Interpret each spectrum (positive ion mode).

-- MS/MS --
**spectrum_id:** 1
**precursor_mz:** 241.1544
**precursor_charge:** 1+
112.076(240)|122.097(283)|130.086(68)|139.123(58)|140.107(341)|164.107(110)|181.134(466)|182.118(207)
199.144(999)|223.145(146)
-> Composition C12H21N2O3+; not identified further. tR 24.5 min.
Annotated peaks: 112.076: C6H10NO+; 122.097: C8H12N+; 130.086: C6H12NO2+; 139.123: C8H15N2+; 164.107: C10H14NO+ (C2H7NO2 lost); 181.134: C10H17N2O+ (C2H4O2 lost); 182.118: C10H16NO2+ (C2H5NO lost); 199.144: C10H19N2O2+ (C2H2O lost); 223.145: C12H19N2O2+ (H2O lost)

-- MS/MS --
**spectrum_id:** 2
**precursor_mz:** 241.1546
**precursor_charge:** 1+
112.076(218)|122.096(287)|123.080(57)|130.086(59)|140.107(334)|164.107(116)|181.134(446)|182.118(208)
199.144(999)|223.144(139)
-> Composition C12H21N2O3+; not identified further. tR 24.2 min.
Annotated peaks: 112.076: C6H10NO+; 122.096: C8H12N+; 123.080: C8H11O+; 130.086: C6H12NO2+; 164.107: C10H14NO+ (C2H7NO2 lost); 181.134: C10H17N2O+ (C2H4O2 lost); 182.118: C10H16NO2+ (C2H5NO lost); 199.144: C10H19N2O2+ (C2H2O lost); 223.144: C12H19N2O2+ (H2O lost)

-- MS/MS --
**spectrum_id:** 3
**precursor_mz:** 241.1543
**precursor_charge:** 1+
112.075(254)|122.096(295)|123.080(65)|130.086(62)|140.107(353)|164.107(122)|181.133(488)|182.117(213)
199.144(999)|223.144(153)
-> Composition C12H21N2O3+; not identified further. tR 24.3 min.
Annotated peaks: 112.075: C6H10NO+; 122.096: C8H12N+; 123.080: C8H11O+; 130.086: C6H12NO2+; 164.107: C10H14NO+ (C2H7NO2 lost); 181.133: C10H17N2O+ (C2H4O2 lost); 182.117: C10H16NO2+ (C2H5NO lost); 199.144: C10H19N2O2+ (C2H2O lost); 223.144: C12H19N2O2+ (H2O lost)

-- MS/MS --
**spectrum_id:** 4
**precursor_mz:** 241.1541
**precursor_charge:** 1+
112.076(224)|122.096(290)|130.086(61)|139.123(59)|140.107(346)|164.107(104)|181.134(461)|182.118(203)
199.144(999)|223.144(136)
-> Composition C12H21N2O3+; not identified further. tR 24.3 min.
Annotated peaks: 112.076: C6H10NO+; 122.096: C8H12N+; 130.086: C6H12NO2+; 139.123: C8H15N2+; 164.107: C10H14NO+ (C2H7NO2 lost); 181.134: C10H17N2O+ (C2H4O2 lost); 182.118: C10H16NO2+ (C2H5NO lost); 199.144: C10H19N2O2+ (C2H2O lost); 223.144: C12H19N2O2+ (H2O lost)

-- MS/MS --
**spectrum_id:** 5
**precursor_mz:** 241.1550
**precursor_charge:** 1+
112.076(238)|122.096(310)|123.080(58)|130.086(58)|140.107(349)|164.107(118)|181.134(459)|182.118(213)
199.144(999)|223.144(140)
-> Composition C12H21N2O3+; not identified further. tR 24.3 min.
Annotated peaks: 112.076: C6H10NO+; 122.096: C8H12N+; 123.080: C8H11O+; 130.086: C6H12NO2+; 164.107: C10H14NO+ (C2H7NO2 lost); 181.134: C10H17N2O+ (C2H4O2 lost); 182.118: C10H16NO2+ (C2H5NO lost); 199.144: C10H19N2O2+ (C2H2O lost); 223.144: C12H19N2O2+ (H2O lost)

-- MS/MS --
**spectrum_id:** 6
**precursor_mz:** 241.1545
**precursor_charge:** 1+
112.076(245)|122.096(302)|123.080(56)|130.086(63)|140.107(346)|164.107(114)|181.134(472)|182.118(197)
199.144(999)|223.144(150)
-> Likely formula C12H20N2O3 ([M+H]+, ion C12H21N2O3+). tR 24.0 min.
Annotated peaks: 112.076: C6H10NO+; 122.096: C8H12N+; 123.080: C8H11O+; 130.086: C6H12NO2+; 164.107: C10H14NO+ (C2H7NO2 lost); 181.134: C10H17N2O+ (C2H4O2 lost); 182.118: C10H16NO2+ (C2H5NO lost); 199.144: C10H19N2O2+ (C2H2O lost); 223.144: C12H19N2O2+ (H2O lost)

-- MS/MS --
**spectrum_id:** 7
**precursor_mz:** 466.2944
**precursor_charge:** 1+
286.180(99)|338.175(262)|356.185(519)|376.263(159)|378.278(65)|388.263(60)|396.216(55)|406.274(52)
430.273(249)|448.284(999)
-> Composition C29H40NO4+; not identified further. tR 24.0 min.
Annotated peaks: 286.180: C18H24NO2+; 338.175: C21H24NO3+; 356.185: C21H26NO4+; 376.263: C26H34NO+ (C3H6O3 lost); 378.278: C26H36NO+ (C3H4O3 lost); 388.263: C27H34NO+ (C2H6O3 lost); 396.216: C24H30NO4+ (C5H10 lost); 406.274: C27H36NO2+ (C2H4O2 lost); 430.273: C29H36NO2+ (2 H2O lost); 448.284: C29H38NO3+ (H2O lost)

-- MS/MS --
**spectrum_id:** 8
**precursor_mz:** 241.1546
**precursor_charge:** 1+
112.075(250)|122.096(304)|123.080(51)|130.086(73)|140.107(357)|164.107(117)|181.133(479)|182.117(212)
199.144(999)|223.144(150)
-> Composition C12H21N2O3+; not identified further. tR 24.1 min.
Annotated peaks: 112.075: C6H10NO+; 122.096: C8H12N+; 123.080: C8H11O+; 130.086: C6H12NO2+; 164.107: C10H14NO+ (C2H7NO2 lost); 181.133: C10H17N2O+ (C2H4O2 lost); 182.117: C10H16NO2+ (C2H5NO lost); 199.144: C10H19N2O2+ (C2H2O lost); 223.144: C12H19N2O2+ (H2O lost)

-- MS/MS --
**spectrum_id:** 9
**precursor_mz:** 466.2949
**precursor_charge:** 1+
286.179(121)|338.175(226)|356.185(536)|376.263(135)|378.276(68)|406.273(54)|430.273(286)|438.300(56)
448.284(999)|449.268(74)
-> Composition C29H40NO4+; not identified further. tR 24.0 min.
Annotated peaks: 286.179: C18H24NO2+; 338.175: C21H24NO3+; 356.185: C21H26NO4+; 376.263: C26H34NO+ (C3H6O3 lost); 378.276: C26H36NO+ (C3H4O3 lost); 406.273: C27H36NO2+ (C2H4O2 lost); 430.273: C29H36NO2+ (2 H2O lost); 438.300: C28H40NO3+ (CO lost); 448.284: C29H38NO3+ (H2O lost); 449.268: C29H37O4+ (NH3 lost)

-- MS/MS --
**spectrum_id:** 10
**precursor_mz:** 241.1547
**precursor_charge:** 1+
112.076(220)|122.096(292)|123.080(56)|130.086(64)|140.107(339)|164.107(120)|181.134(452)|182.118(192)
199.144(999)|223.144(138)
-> Composition C12H21N2O3+; not identified further. tR 24.5 min.
Annotated peaks: 112.076: C6H10NO+; 122.096: C8H12N+; 123.080: C8H11O+; 130.086: C6H12NO2+; 164.107: C10H14NO+ (C2H7NO2 lost); 181.134: C10H17N2O+ (C2H4O2 lost); 182.118: C10H16NO2+ (C2H5NO lost); 199.144: C10H19N2O2+ (C2H2O lost); 223.144: C12H19N2O2+ (H2O lost)

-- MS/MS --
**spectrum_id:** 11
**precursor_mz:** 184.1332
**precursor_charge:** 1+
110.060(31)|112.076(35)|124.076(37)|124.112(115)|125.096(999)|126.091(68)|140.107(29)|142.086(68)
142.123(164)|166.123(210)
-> Composition C10H18NO2+; not identified further. tR 24.6 min.
Annotated peaks: 124.112: C8H14N+ (C2H4O2 lost); 125.096: C8H13O+ (C2H5NO lost); 126.091: C7H12NO+ (C3H6O lost); 142.086: C7H12NO2+ (C3H6 lost); 142.123: C8H16NO+ (C2H2O lost); 166.123: C10H16NO+ (H2O lost)

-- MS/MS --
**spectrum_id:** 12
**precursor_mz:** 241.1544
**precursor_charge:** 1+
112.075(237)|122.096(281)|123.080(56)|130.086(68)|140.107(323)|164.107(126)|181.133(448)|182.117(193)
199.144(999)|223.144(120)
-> Likely formula C12H20N2O3 ([M+H]+, ion C12H21N2O3+). tR 23.9 min.
Annotated peaks: 112.075: C6H10NO+; 122.096: C8H12N+; 123.080: C8H11O+; 130.086: C6H12NO2+; 164.107: C10H14NO+ (C2H7NO2 lost); 181.133: C10H17N2O+ (C2H4O2 lost); 182.117: C10H16NO2+ (C2H5NO lost); 199.144: C10H19N2O2+ (C2H2O lost); 223.144: C12H19N2O2+ (H2O lost)

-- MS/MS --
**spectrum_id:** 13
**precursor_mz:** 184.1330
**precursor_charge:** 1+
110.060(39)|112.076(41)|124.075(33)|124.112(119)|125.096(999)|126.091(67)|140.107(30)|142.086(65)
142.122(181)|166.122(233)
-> Composition C10H18NO2+; not identified further. tR 24.6 min.
Annotated peaks: 112.076: C6H10NO+ (C4H8O lost); 124.112: C8H14N+ (C2H4O2 lost); 125.096: C8H13O+ (C2H5NO lost); 126.091: C7H12NO+ (C3H6O lost); 142.086: C7H12NO2+ (C3H6 lost); 142.122: C8H16NO+ (C2H2O lost); 166.122: C10H16NO+ (H2O lost)

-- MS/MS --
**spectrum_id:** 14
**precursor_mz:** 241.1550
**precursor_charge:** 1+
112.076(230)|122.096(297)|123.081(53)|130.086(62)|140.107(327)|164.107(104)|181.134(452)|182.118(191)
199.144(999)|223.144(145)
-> Composition C12H21N2O3+; not identified further. tR 23.9 min.
Annotated peaks: 112.076: C6H10NO+; 122.096: C8H12N+; 123.081: C8H11O+; 130.086: C6H12NO2+; 164.107: C10H14NO+ (C2H7NO2 lost); 181.134: C10H17N2O+ (C2H4O2 lost); 182.118: C10H16NO2+ (C2H5NO lost); 199.144: C10H19N2O2+ (C2H2O lost); 223.144: C12H19N2O2+ (H2O lost)

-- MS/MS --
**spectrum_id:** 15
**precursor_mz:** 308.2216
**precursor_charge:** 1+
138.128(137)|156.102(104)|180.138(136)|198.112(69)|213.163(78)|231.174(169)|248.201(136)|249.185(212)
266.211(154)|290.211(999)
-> Likely formula C18H29NO3 ([M+H]+, ion C18H30NO3+). tR 24.1 min.
Annotated peaks: 138.128: C9H16N+; 156.102: C8H14NO2+; 180.138: C11H18NO+; 198.112: C10H16NO3+; 213.163: C16H21+ (C2H9NO3 lost); 231.174: C16H23O+ (C2H7NO2 lost); 248.201: C16H26NO+ (C2H4O2 lost); 249.185: C16H25O2+ (C2H5NO lost); 266.211: C16H28NO2+ (C2H2O lost); 290.211: C18H28NO2+ (H2O lost)

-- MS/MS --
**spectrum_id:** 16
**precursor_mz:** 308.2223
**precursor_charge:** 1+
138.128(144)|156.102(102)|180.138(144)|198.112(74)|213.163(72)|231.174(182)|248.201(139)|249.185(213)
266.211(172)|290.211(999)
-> Likely formula C18H29NO3 ([M+H]+, ion C18H30NO3+). tR 23.9 min.
Annotated peaks: 138.128: C9H16N+; 156.102: C8H14NO2+; 180.138: C11H18NO+; 198.112: C10H16NO3+; 213.163: C16H21+ (C2H9NO3 lost); 231.174: C16H23O+ (C2H7NO2 lost); 248.201: C16H26NO+ (C2H4O2 lost); 249.185: C16H25O2+ (C2H5NO lost); 266.211: C16H28NO2+ (C2H2O lost); 290.211: C18H28NO2+ (H2O lost)

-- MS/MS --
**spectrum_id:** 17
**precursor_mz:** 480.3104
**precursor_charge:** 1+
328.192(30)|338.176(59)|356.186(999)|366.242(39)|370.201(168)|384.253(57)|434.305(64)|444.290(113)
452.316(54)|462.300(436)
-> Best ion formula, uncertain: C30H42NO4+. tR 24.4 min.
Annotated peaks: 338.176: C21H24NO3+; 356.186: C21H26NO4+; 370.201: C22H28NO4+; 384.253: C24H34NO3+ (C6H8O lost); 434.305: C29H40NO2+ (CH2O2 lost); 444.290: C30H38NO2+ (2 H2O lost); 452.316: C29H42NO3+ (CO lost); 462.300: C30H40NO3+ (H2O lost)

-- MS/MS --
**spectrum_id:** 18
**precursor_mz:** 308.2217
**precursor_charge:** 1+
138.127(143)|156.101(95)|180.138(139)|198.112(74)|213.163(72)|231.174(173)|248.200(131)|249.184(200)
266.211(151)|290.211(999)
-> Likely formula C18H29NO3 ([M+H]+, ion C18H30NO3+). tR 24.1 min.
Annotated peaks: 138.127: C9H16N+; 156.101: C8H14NO2+; 180.138: C11H18NO+; 198.112: C10H16NO3+; 213.163: C16H21+ (C2H9NO3 lost); 231.174: C16H23O+ (C2H7NO2 lost); 248.200: C16H26NO+ (C2H4O2 lost); 249.184: C16H25O2+ (C2H5NO lost); 266.211: C16H28NO2+ (C2H2O lost); 290.211: C18H28NO2+ (H2O lost)

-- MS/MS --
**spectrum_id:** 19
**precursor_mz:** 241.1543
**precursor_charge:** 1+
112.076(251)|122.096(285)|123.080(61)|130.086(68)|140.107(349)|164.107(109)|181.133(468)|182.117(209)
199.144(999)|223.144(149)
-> Composition C12H21N2O3+; not identified further. tR 24.2 min.
Annotated peaks: 112.076: C6H10NO+; 122.096: C8H12N+; 123.080: C8H11O+; 130.086: C6H12NO2+; 164.107: C10H14NO+ (C2H7NO2 lost); 181.133: C10H17N2O+ (C2H4O2 lost); 182.117: C10H16NO2+ (C2H5NO lost); 199.144: C10H19N2O2+ (C2H2O lost); 223.144: C12H19N2O2+ (H2O lost)

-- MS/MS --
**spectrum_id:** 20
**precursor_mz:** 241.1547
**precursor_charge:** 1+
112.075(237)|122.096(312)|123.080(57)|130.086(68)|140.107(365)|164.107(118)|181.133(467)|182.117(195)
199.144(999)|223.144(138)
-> Likely formula C12H20N2O3 ([M+H]+, ion C12H21N2O3+). tR 24.4 min.
Annotated peaks: 112.075: C6H10NO+; 122.096: C8H12N+; 123.080: C8H11O+; 130.086: C6H12NO2+; 164.107: C10H14NO+ (C2H7NO2 lost); 181.133: C10H17N2O+ (C2H4O2 lost); 182.117: C10H16NO2+ (C2H5NO lost); 199.144: C10H19N2O2+ (C2H2O lost); 223.144: C12H19N2O2+ (H2O lost)

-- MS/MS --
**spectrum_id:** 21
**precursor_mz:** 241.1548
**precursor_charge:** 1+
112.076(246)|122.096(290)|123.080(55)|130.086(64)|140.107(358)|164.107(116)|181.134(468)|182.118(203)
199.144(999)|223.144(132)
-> Likely formula C12H20N2O3 ([M+H]+, ion C12H21N2O3+). tR 23.9 min.
Annotated peaks: 112.076: C6H10NO+; 122.096: C8H12N+; 123.080: C8H11O+; 130.086: C6H12NO2+; 164.107: C10H14NO+ (C2H7NO2 lost); 181.134: C10H17N2O+ (C2H4O2 lost); 182.118: C10H16NO2+ (C2H5NO lost); 199.144: C10H19N2O2+ (C2H2O lost); 223.144: C12H19N2O2+ (H2O lost)

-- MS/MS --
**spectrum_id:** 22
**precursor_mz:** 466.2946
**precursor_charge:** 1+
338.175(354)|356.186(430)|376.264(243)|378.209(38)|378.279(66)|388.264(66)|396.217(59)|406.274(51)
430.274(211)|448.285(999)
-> Composition C29H40NO4+; not identified further. tR 23.9 min.
Annotated peaks: 338.175: C21H24NO3+; 356.186: C21H26NO4+; 376.264: C26H34NO+ (C3H6O3 lost); 378.279: C26H36NO+ (C3H4O3 lost); 388.264: C27H34NO+ (C2H6O3 lost); 396.217: C24H30NO4+ (C5H10 lost); 406.274: C27H36NO2+ (C2H4O2 lost); 430.274: C29H36NO2+ (2 H2O lost); 448.285: C29H38NO3+ (H2O lost)

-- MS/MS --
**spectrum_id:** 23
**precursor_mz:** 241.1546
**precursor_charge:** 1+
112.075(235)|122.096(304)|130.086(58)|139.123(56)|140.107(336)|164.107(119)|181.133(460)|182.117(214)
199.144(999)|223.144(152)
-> Composition C12H21N2O3+; not identified further. tR 24.1 min.
Annotated peaks: 112.075: C6H10NO+; 122.096: C8H12N+; 130.086: C6H12NO2+; 139.123: C8H15N2+; 164.107: C10H14NO+ (C2H7NO2 lost); 181.133: C10H17N2O+ (C2H4O2 lost); 182.117: C10H16NO2+ (C2H5NO lost); 199.144: C10H19N2O2+ (C2H2O lost); 223.144: C12H19N2O2+ (H2O lost)

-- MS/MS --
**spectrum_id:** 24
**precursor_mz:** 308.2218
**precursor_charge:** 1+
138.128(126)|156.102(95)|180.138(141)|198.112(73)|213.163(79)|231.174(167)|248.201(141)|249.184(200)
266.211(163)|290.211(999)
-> Likely formula C18H29NO3 ([M+H]+, ion C18H30NO3+). tR 24.0 min.
Annotated peaks: 138.128: C9H16N+; 156.102: C8H14NO2+; 180.138: C11H18NO+; 198.112: C10H16NO3+; 213.163: C16H21+ (C2H9NO3 lost); 231.174: C16H23O+ (C2H7NO2 lost); 248.201: C16H26NO+ (C2H4O2 lost); 249.184: C16H25O2+ (C2H5NO lost); 266.211: C16H28NO2+ (C2H2O lost); 290.211: C18H28NO2+ (H2O lost)

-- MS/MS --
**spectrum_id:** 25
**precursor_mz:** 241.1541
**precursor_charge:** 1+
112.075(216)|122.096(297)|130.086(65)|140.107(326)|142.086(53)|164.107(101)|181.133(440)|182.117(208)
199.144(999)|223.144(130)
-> Likely formula C12H20N2O3 ([M+H]+, ion C12H21N2O3+). tR 24.4 min.
Annotated peaks: 112.075: C6H10NO+; 122.096: C8H12N+; 130.086: C6H12NO2+; 142.086: C7H12NO2+ (C5H9NO lost); 164.107: C10H14NO+ (C2H7NO2 lost); 181.133: C10H17N2O+ (C2H4O2 lost); 182.117: C10H16NO2+ (C2H5NO lost); 199.144: C10H19N2O2+ (C2H2O lost); 223.144: C12H19N2O2+ (H2O lost)

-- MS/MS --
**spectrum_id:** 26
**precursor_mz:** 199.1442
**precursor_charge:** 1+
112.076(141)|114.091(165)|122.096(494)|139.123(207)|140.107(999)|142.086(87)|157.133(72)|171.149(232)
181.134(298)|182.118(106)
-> Composition C10H19N2O2+; not identified further. tR 24.2 min.
Annotated peaks: 112.076: C6H10NO+ (C4H9NO lost); 114.091: C6H12NO+ (C4H7NO lost); 122.096: C8H12N+ (C2H7NO2 lost); 139.123: C8H15N2+ (C2H4O2 lost); 142.086: C7H12NO2+ (C3H7N lost); 157.133: C8H17N2O+ (C2H2O lost); 171.149: C9H19N2O+ (CO lost); 181.134: C10H17N2O+ (H2O lost); 182.118: C10H16NO2+ (NH3 lost)

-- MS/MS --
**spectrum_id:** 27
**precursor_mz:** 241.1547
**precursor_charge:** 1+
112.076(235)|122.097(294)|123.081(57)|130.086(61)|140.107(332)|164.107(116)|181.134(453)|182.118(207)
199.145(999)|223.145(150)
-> Composition C12H21N2O3+; not identified further. tR 24.5 min.
Annotated peaks: 112.076: C6H10NO+; 122.097: C8H12N+; 123.081: C8H11O+; 130.086: C6H12NO2+; 164.107: C10H14NO+ (C2H7NO2 lost); 181.134: C10H17N2O+ (C2H4O2 lost); 182.118: C10H16NO2+ (C2H5NO lost); 199.145: C10H19N2O2+ (C2H2O lost); 223.145: C12H19N2O2+ (H2O lost)

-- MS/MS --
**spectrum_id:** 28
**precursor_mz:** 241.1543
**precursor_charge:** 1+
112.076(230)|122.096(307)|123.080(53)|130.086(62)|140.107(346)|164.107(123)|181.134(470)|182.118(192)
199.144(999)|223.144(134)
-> Likely formula C12H20N2O3 ([M+H]+, ion C12H21N2O3+). tR 24.4 min.
Annotated peaks: 112.076: C6H10NO+; 122.096: C8H12N+; 123.080: C8H11O+; 130.086: C6H12NO2+; 164.107: C10H14NO+ (C2H7NO2 lost); 181.134: C10H17N2O+ (C2H4O2 lost); 182.118: C10H16NO2+ (C2H5NO lost); 199.144: C10H19N2O2+ (C2H2O lost); 223.144: C12H19N2O2+ (H2O lost)

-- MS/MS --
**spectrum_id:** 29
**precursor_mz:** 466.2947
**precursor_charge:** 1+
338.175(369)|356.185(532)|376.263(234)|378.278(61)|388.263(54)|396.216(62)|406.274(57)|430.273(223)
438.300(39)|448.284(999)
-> Composition C29H40NO4+; not identified further. tR 23.9 min.
Annotated peaks: 338.175: C21H24NO3+; 356.185: C21H26NO4+; 376.263: C26H34NO+ (C3H6O3 lost); 378.278: C26H36NO+ (C3H4O3 lost); 388.263: C27H34NO+ (C2H6O3 lost); 396.216: C24H30NO4+ (C5H10 lost); 406.274: C27H36NO2+ (C2H4O2 lost); 430.273: C29H36NO2+ (2 H2O lost); 448.284: C29H38NO3+ (H2O lost)

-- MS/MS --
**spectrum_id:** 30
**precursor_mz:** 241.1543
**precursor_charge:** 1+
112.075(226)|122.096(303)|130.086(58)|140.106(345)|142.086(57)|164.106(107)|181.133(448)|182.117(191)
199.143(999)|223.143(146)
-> Composition C12H21N2O3+; not identified further. tR 24.0 min.
Annotated peaks: 112.075: C6H10NO+; 122.096: C8H12N+; 130.086: C6H12NO2+; 142.086: C7H12NO2+ (C5H9NO lost); 164.106: C10H14NO+ (C2H7NO2 lost); 181.133: C10H17N2O+ (C2H4O2 lost); 182.117: C10H16NO2+ (C2H5NO lost); 199.143: C10H19N2O2+ (C2H2O lost); 223.143: C12H19N2O2+ (H2O lost)

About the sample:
Source: Actinomycetes
Extract: dichloromethane/methanol
Dataset: T ISH SEVEN STRAIN MODELLING
